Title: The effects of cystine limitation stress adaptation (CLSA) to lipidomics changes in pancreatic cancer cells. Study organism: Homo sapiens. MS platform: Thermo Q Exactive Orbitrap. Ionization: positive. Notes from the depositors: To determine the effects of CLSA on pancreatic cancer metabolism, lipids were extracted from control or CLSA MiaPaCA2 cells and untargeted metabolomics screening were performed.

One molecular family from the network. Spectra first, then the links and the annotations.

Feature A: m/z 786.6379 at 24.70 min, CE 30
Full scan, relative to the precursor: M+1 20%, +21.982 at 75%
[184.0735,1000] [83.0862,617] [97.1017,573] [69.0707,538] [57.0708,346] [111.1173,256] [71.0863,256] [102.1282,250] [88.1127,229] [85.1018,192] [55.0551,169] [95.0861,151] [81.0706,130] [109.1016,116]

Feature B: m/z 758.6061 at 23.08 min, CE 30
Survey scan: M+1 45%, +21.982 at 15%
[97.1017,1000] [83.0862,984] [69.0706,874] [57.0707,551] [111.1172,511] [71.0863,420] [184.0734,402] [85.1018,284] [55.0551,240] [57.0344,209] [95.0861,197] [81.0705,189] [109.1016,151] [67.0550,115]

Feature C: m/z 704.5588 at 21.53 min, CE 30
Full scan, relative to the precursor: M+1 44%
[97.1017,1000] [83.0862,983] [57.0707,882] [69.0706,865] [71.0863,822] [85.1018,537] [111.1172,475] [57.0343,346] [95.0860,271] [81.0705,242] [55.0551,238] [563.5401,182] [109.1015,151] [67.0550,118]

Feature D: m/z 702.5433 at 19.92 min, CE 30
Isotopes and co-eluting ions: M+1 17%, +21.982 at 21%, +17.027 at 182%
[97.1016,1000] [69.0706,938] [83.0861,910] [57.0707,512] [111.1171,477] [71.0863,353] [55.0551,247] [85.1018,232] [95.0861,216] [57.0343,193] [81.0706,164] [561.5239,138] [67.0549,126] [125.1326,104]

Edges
B - C: 54.0473 (+C4H6)
C - D: 2.0156 (+H2)
A - B: 28.0318 (+C2H4)

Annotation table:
C: [M+H]+ of PE O-34:1, C39H78NO7P.
B: Composition C43H85NO7P+; not identified further. Class: Glycerophospholipids.
D: Main product ions: 97.1016 C7H13+, 69.0706 C5H9+. Composition C39H77NO7P+; not identified further. Class: Glycerophospholipids. (p = 0.99)
A: Tentative composition C45H89NO7P+. Class: Glycerophospholipids.
